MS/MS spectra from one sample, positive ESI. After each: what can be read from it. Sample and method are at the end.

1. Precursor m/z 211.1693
81.069	25	C6H9+
83.049	6	C5H7O+
83.085	7	C6H11+
91.054	6	C7H7+
93.069	16	C7H9+
95.049	5	C6H7O+
95.085	39	C7H11+
98.060	3
105.069	11	C8H9+
107.085	36	C8H11+
109.064	13	C7H9O+
109.101	100	C8H13+
111.080	6	C7H11O+
119.085	23
121.101	11	C9H13+ (loss of C4H10O2)
123.080	15	C8H11O+ (loss of C5H12O)
123.116	13	C9H15+ (loss of C4H8O2)
133.101	26	C10H13+ (loss of C3H10O2)
135.116	51	C10H15+ (loss of C3H8O2)
137.096	10	C9H13O+ (loss of C4H10O)
143.827	2
149.132	4
151.111	14	C10H15O+ (loss of C3H8O)
151.148	9	C11H19+ (loss of C2H4O2)
175.149	5
193.157	3
-> The ion is C13H23O2+. tR 9.2 min.

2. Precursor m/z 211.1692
81.069	33	C6H9+
83.049	16	C5H7O+
83.085	10	C6H11+
85.064	6	C5H9O+
91.054	16	C7H7+
93.069	18	C7H9+
95.049	6	C6H7O+
95.085	41	C7H11+
105.069	15	C8H9+
107.085	37	C8H11+
108.876	6
109.064	23	C7H9O+
109.101	100	C8H13+
119.085	29
121.101	8	C9H13+ (loss of C4H10O2)
123.080	16	C8H11O+ (loss of C5H12O)
123.116	11	C9H15+ (loss of C4H8O2)
133.101	21	C10H13+ (loss of C3H10O2)
135.116	47	C10H15+ (loss of C3H8O2)
137.096	12	C9H13O+ (loss of C4H10O)
151.111	24	C10H15O+ (loss of C3H8O)
151.148	7	C11H19+ (loss of C2H4O2)
-> The ion is C13H23O2+. tR 9.5 min.

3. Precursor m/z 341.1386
105.070	4
119.085	3
122.036	3
129.070	3
133.065	7	C9H9O+
137.060	100	C8H9O2+
147.081	6	C10H11O+
159.080	4	C11H11O+
161.060	12	C10H9O2+
175.076	39	C11H11O2+
187.075	13	C12H11O2+
191.086	11	C15H11+
199.075	14	C13H11O2+
203.086	9	C16H11+
219.081	29	C16H11O+
220.088	4
231.081	15	C17H11O+
232.089	4
236.083	5
247.076	11
248.084	9
251.107	43
259.076	9
260.083	5
261.091	4
263.107	8
264.078	5
265.086	3
276.078	6
277.086	8
279.102	10
280.110	4
291.102	8
292.110	4
293.081	3
296.105	4
-> The ion is C20H21O5+. tR 9.5 min.
Chance of each structure for C20H22O6 [M+H-H2O]+: Dehydrodiconiferyl alcohol, COc1cc(C2Oc3c(OC)cc(C=CCO)cc3C2CO)ccc1O: 0.10; COc1cc(C2Oc3cc(C=CCO)cc(OC)c3C2CO)ccc1O: 0.03; not listed: 0.87

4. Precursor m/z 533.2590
81.069	4	C6H9+
85.028	17	C4H5O2+
93.069	6	C7H9+
95.085	11	C7H11+
97.028	6	C5H5O2+
99.044	8	C5H7O2+
99.080	13	C6H11O+
103.038	38	C4H7O3+
107.049	5	C7H7O+
107.085	22	C8H11+
109.028	6	C6H5O2+
109.064	6	C7H9O+
109.101	9	C8H13+
121.064	19	C8H9O+
121.101	28	C9H13+
123.080	15	C8H11O+
125.095	8	C8H13O+
127.039	53	C6H7O3+
131.085	7	C10H11+
133.101	22	C10H13+
135.080	17	C9H11O+
137.096	11	C9H13O+
139.111	4	C9H15O+
145.049	21	C6H9O4+
147.117	12	C11H15+
149.096	91	C10H13O+
149.132	26	C11H17+
151.111	26	C10H15O+
153.091	11	C9H13O2+
163.060	6	C6H11O5+
163.112	4	C11H15O+
163.148	50	C12H19+
173.132	42	C13H17+
187.060	5	C8H11O5+
191.143	100	C13H19O+
209.153	72	C13H21O2+
-> The ion is C25H41O12+. tR 9.4 min.

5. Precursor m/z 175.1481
81.070	8	C6H9+ (loss of C7H10)
91.054	35	C7H7+ (loss of C6H12)
93.070	10	C7H9+ (loss of C6H10)
95.085	8	C7H11+ (loss of C6H8)
105.069	37	C8H9+ (loss of C5H10)
115.054	7
117.069	10	C9H9+ (loss of C4H10)
119.085	82	C9H11+ (loss of C4H8)
129.070	7
131.085	11	C10H11+ (loss of C3H8)
133.101	100	C10H13+ (loss of C3H6)
145.101	16	C11H13+ (loss of C2H6)
147.116	12	C11H15+ (loss of C2H4)
160.052	9
175.148	14	C13H19+ (precursor)
-> The ion is C13H19+. tR 9.2 min.

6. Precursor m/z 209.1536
81.069	27	C6H9+
83.049	17	C5H7O+
83.085	9	C6H11+
91.054	32	C7H7+
93.069	45	C7H9+
95.049	20	C6H7O+
95.085	29	C7H11+
97.064	15	C6H9O+
99.080	13	C6H11O+
105.069	28	C8H9+
106.041	15	C7H6O+•
107.049	13	C7H7O+
107.085	65	C8H11+
109.064	19	C7H9O+
109.101	17	C8H13+
111.080	10	C7H11O+ (loss of C6H10O)
119.085	13	C9H11+ (loss of C4H10O2)
121.064	26	C8H9O+ (loss of C5H12O)
121.101	49	C9H13+ (loss of C4H8O2)
123.080	28	C8H11O+ (loss of C5H10O)
123.116	10	C9H15+ (loss of C4H6O2)
125.096	14	C8H13O+ (loss of C5H8O)
131.085	19	C10H11+ (loss of C3H10O2)
133.101	31	C10H13+ (loss of C3H8O2)
135.080	16	C9H11O+ (loss of C4H10O)
137.096	23	C9H13O+ (loss of C4H8O)
139.075	13	C8H11O2+ (loss of C5H10)
145.101	10	C11H13+ (loss of C2H8O2)
147.117	9	C11H15+ (loss of C2H6O2)
149.059	10
149.096	100	C10H13O+ (loss of C3H8O)
149.132	16	C11H17+ (loss of C2H4O2)
151.111	53	C10H15O+ (loss of C3H6O)
153.090	13	C9H13O2+ (loss of C4H8)
158.109	9
209.154	14	C13H21O2+ (precursor)
-> The ion is C13H21O2+. May be an in-source fragment. tR 9.4 min.

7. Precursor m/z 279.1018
182.205	1
189.069	1
190.078	11	C15H10+•
191.086	38	C15H11+ (loss of C3H4O3)
207.080	2
208.088	3
215.960	1
218.073	12	C16H10O+•
219.056	2
219.080	55	C16H11O+ (loss of C2H4O2)
220.088	7
235.074	3
236.083	15	C16H12O2+•
247.075	15	C17H11O2+ (loss of CH4O)
251.083	2
251.107	100	C17H15O2+ (loss of CO)
261.093	3
264.078	6
279.101	6	C18H15O3+ (precursor)
-> The ion is C18H15O3+. tR 9.5 min.

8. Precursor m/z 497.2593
81.070	11	C6H9+
83.085	3
85.028	1
93.069	2
95.014	1
95.085	34	C7H11+
97.065	2
97.101	2
99.080	5	C6H11O+
103.039	2
105.070	5	C8H9+
107.085	3
109.101	8	C8H13+
111.080	3
111.116	3
113.096	4
119.085	9	C9H11+
121.101	3
123.117	2
125.096	1
129.091	1
133.101	11	C10H13+
135.117	6	C10H15+
137.096	2
141.018	5	C6H5O4+
147.117	10	C11H15+
149.132	8	C11H17+
151.148	24	C11H19+
165.164	3
175.148	88	C13H19+
193.159	100	C13H21O+
211.169	14	C13H23O2+
267.195	2
285.206	23
-> Likely formula C22H40O12 ([M+H]+, ion C22H41O12+). Class: Fatty Acyls. tR 9.5 min.

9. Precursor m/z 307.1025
81.033	17	C5H5O+
85.028	53	C4H5O2+
97.028	20	C5H5O2+
99.044	62	C5H7O2+
103.038	87	C4H7O3+
109.028	20	C6H5O2+
127.039	100	C6H7O3+
145.049	7	C6H9O4+
-> The ion is C12H19O9+. tR 9.4 min.
Chance of each structure: CC(O)(CC(=O)O)CC(=O)OCC1OC(O)C(O)C(O)C1O as [M+H-H2O]+: 0.30; OCC1=CC(O)C(O)C(OC2C(CO)OC(O)C(O)C2O)O1 as [M+H-H2O]+: 0.04; CC(=O)OCC1OC(OC2COC(=O)C2)C(O)C(O)C1O as [M+H]+ (in silico): 0.04; not listed: 0.62

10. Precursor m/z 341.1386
133.064	9	C9H9O+
137.059	100	C8H9O2+
144.080	17
161.059	16	C10H9O2+
162.092	10
175.075	40	C11H11O2+
187.075	20	C12H11O2+
189.091	9	C12H13O2+
191.085	11	C15H11+
199.075	13	C13H11O2+
203.085	11	C16H11+
219.080	26	C16H11O+
231.080	13	C17H11O+
234.067	7
237.090	29	C16H13O2+
247.076	14
248.084	14
249.088	7
250.062	11	C16H10O3+•
251.106	39	C17H15O2+ (loss of C3H6O3)
259.076	16	C18H11O2+ (loss of C2H10O3)
263.073	9
263.105	11	C18H15O2+ (loss of C2H6O3)
264.079	8
265.086	49	C17H13O3+ (loss of C3H8O2)
276.077	7
277.086	11	C18H13O3+ (loss of C2H8O2)
279.102	14
280.108	7
281.116	7	C18H17O3+ (loss of C2H4O2)
282.089	8
291.064	14
291.103	16
292.108	8
296.105	8
323.084	7
-> The ion is C20H21O5+. tR 9.3 min.
Chance of each structure for C20H22O6 [M+H-H2O]+: Dehydrodiconiferyl alcohol, COc1cc(C2Oc3c(OC)cc(C=CCO)cc3C2CO)ccc1O: 0.09; COc1cc(C2Oc3cc(C=CCO)cc(OC)c3C2CO)ccc1O: 0.03; not listed: 0.88

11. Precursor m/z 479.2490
81.069	14	C6H9+
93.069	8	C7H9+
95.085	35	C7H11+
109.101	12	C8H13+
111.115	6
119.085	7	C9H11+
133.101	14	C10H13+
135.116	11	C10H15+
141.018	13	C6H5O4+
147.117	12	C11H15+
149.132	8	C11H17+
151.038	18	C8H7O3+
151.148	30	C11H19+
175.148	94	C13H19+
193.158	100	C13H21O+
211.168	8	C13H23O2+
285.206	25	C16H29O4+
335.754	7
-> Best ion formula, uncertain: C22H39O11+. Another ion of the same compound would help confirm this. tR 9.5 min.

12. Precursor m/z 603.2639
85.028	12	C4H5O2+
92.124	6
94.859	5
95.085	12	C7H11+
97.028	8	C5H5O2+
107.085	8	C8H11+
109.028	21	C6H5O2+
109.101	50	C8H13+
119.085	26	C9H11+
121.101	8	C9H13+
123.080	6	C8H11O+
123.117	7	C9H15+
127.039	56	C6H7O3+
133.101	20	C10H13+
135.116	100	C10H15+
137.097	10	C9H13O+
149.132	8	C11H17+
151.148	13	C11H19+
161.803	5
175.148	71	C13H19+
177.054	9	C10H9O3+
193.158	87	C13H21O+
211.169	29	C13H23O2+
213.039	15	C9H9O6+
231.049	14	C9H11O7+
-> The ion is C28H43O14+. tR 9.3 min.

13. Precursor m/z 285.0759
166.835	1
193.100	1
211.968	1
238.811	1
239.069	1	C15H11O3+ (loss of CH2O2)
242.057	18	C14H10O4+•
267.065	22	C16H11O4+ (loss of H2O)
270.021	2
270.052	23	C15H10O5+•
285.076	100	C16H13O5+ (precursor)
-> Likely formula C16H12O5 ([M+H]+, ion C16H13O5+). tR 9.3 min.

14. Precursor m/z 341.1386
105.070	11	C8H9+
107.049	18	C7H7O+
129.070	42	C10H9+
133.065	18	C9H9O+
137.060	19	C8H9O2+
155.049	11	C11H7O+
159.080	40	C11H11O+
161.059	19	C10H9O2+
167.070	72	C9H11O3+
175.075	11	C11H11O2+
187.075	67	C12H11O2+
193.101	10	C15H13+
203.085	23	C16H11+
206.072	22	C15H10O+•
217.065	12
219.080	18	C16H11O+
220.088	11	C16H12O+•
221.096	62	C16H13O+
231.080	24	C17H11O+
234.067	37	C16H10O2+•
235.075	12	C16H11O2+
248.083	17	C17H12O2+•
249.091	84	C17H13O2+ (loss of C3H8O3)
250.098	13	C17H14O2+•
251.070	20	C16H11O3+ (loss of C4H10O2)
262.062	10	C17H10O3+•
265.086	17	C17H13O3+ (loss of C3H8O2)
266.093	32	C17H14O3+•
277.086	26	C18H13O3+ (loss of C2H8O2)
279.065	17	C17H11O4+ (loss of C3H10O)
281.117	100	C18H17O3+ (loss of C2H4O2)
294.088	25	C18H14O4+•
295.096	21	C18H15O4+ (loss of C2H6O)
309.112	22	C19H17O4+ (loss of CH4O)
311.091	26	C18H15O5+ (loss of C2H6)
326.115	11
-> The ion is C20H21O5+. tR 9.4 min.

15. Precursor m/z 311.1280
105.070	5	C8H9+
109.065	3
129.070	3
133.065	6	C9H9O+
137.060	53	C8H9O2+
149.060	3
155.049	5	C11H7O+
159.080	9	C11H11O+
161.060	6	C10H9O2+
187.075	14	C12H11O2+
190.078	8
191.085	51	C15H11+
207.080	2
208.088	6
218.072	14	C16H10O+•
219.080	92	C16H11O+ (loss of C3H8O3)
220.088	9
233.096	4	C17H13O+ (loss of C2H6O3)
235.075	5	C16H11O2+ (loss of C3H8O2)
236.083	22	C16H12O2+•
246.067	4
247.075	26	C17H11O2+ (loss of C2H8O2)
248.083	5
251.107	100	C17H15O2+ (loss of C2H4O2)
253.086	5	C16H13O3+ (loss of C3H6O)
261.091	4	C18H13O2+ (loss of CH6O2)
263.071	3
264.078	14	C17H12O3+•
265.086	6
268.109	3
279.102	17	C18H15O3+ (loss of CH4O)
280.109	5
281.081	15	C17H13O4+ (loss of C2H6)
295.097	2
296.104	12	C18H16O4+•
311.127	5	C19H19O4+ (precursor)
-> The ion is C19H19O4+. tR 9.5 min.

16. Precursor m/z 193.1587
81.059	4
81.070	20	C6H9+
83.049	7	C5H7O+
83.085	4	C6H11+
91.054	19	C7H7+
93.069	17	C7H9+
95.049	13	C6H7O+ (loss of C7H14)
95.085	36	C7H11+ (loss of C6H10O)
103.054	17	C8H7+ (loss of C5H14O)
105.069	100	C8H9+ (loss of C5H12O)
107.085	42	C8H11+ (loss of C5H10O)
109.064	14	C7H9O+ (loss of C6H12)
109.101	50	C8H13+ (loss of C5H8O)
111.080	4	C7H11O+ (loss of C6H10)
115.054	23
117.069	5
118.041	21
119.085	58	C9H11+ (loss of C4H10O)
121.101	22	C9H13+ (loss of C4H8O)
123.080	28	C8H11O+ (loss of C5H10)
123.117	4
131.049	8
133.064	53
133.101	48	C10H13+ (loss of C3H8O)
135.116	33	C10H15+ (loss of C3H6O)
137.096	17	C9H13O+ (loss of C4H8)
143.060	6
147.116	5	C11H15+ (loss of C2H6O)
149.132	9	C11H17+ (loss of C2H4O)
151.111	4	C10H15O+ (loss of C3H6)
161.059	8
167.984	3
175.148	10	C13H19+ (loss of H2O)
193.158	5	C13H21O+ (precursor)
-> The ion is C13H21O+. tR 9.2 min.
Chance of each structure for C13H20O [M+H]+: pseudoionone, CC(=O)C=CC=C(C)CCC=C(C)C: 0.07; Ionone, CC(=O)C=CC1C(C)=CCCC1(C)C: 0.04; not listed: 0.89

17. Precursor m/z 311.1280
91.054	6	C7H7+
107.049	100	C7H7O+
119.085	8	C9H11+
120.080	5
121.064	6	C8H9O+
129.070	7	C10H9+
131.048	7	C9H7O+
132.056	5
133.064	5	C9H9O+
137.059	14	C8H9O2+
145.064	5	C10H9O+
147.080	12	C10H11O+
159.080	7	C11H11O+
160.051	5
161.061	7
175.075	68	C11H11O2+
187.075	12	C12H11O2+
191.085	11	C15H11+
193.101	5	C15H13+
199.075	5	C13H11O2+
202.077	4
203.085	20	C16H11+
206.072	8
207.080	5	C15H11O+
215.086	7	C17H11+ (loss of C2H8O4)
218.073	9
219.080	22	C16H11O+ (loss of C3H8O3)
221.096	72	C16H13O+ (loss of C3H6O3)
231.080	12	C17H11O+ (loss of C2H8O3)
233.096	11	C17H13O+ (loss of C2H6O3)
236.081	5
247.075	7	C17H11O2+ (loss of C2H8O2)
249.090	11	C17H13O2+ (loss of C2H6O2)
251.107	17	C17H15O2+ (loss of C2H4O2)
261.091	17	C18H13O2+ (loss of CH6O2)
262.101	6
-> The ion is C19H19O4+. tR 9.4 min.

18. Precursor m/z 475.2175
81.070	8	C6H9+
85.028	13	C4H5O2+
85.065	6	C5H9O+
93.069	12	C7H9+
95.085	12	C7H11+
99.080	17	C6H11O+
105.018	8	C3H5O4+
107.049	6	C7H7O+
107.085	29	C8H11+
109.028	15	C6H5O2+
109.064	7	C7H9O+
109.101	11	C8H13+
121.064	21	C8H9O+
121.101	22	C9H13+
123.080	18	C8H11O+
125.096	14	C8H13O+
127.039	17	C6H7O3+
131.085	11	C10H11+
133.101	26	C10H13+
135.080	17	C9H11O+
135.117	6	C10H15+
137.096	9	C9H13O+
139.112	7	C9H15O+
145.101	11	C11H13+
147.116	12	C11H15+
149.096	100	C10H13O+
149.132	35	C11H17+
151.112	28	C10H15O+
153.091	9	C9H13O2+
159.029	6	C6H7O5+
163.111	6	C11H15O+
163.148	43	C12H19+
173.132	56	C13H17+
191.143	99	C13H19O+
209.153	81	C13H21O2+
302.036	6
-> Likely formula C22H34O11 ([M+H]+, ion C22H35O11+). tR 9.3 min.

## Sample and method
Sample origin: Sorghum bicolor
Acquired on: Orbitrap Fusion
Study design: Sorghum root metabolomics in response to colonization by arbuscular mycorrhizal fungi. Two sorghum accessions were inoculated with different mycorrhizal species or a mixture, and compared with non-inoculated roots.
Run details: material: root; method: HSS T3 reversed-phase LC, positive ESI, Orbitrap Fusion; strain: accession PI56
Study: Sorghum Root Metabolomics
Repository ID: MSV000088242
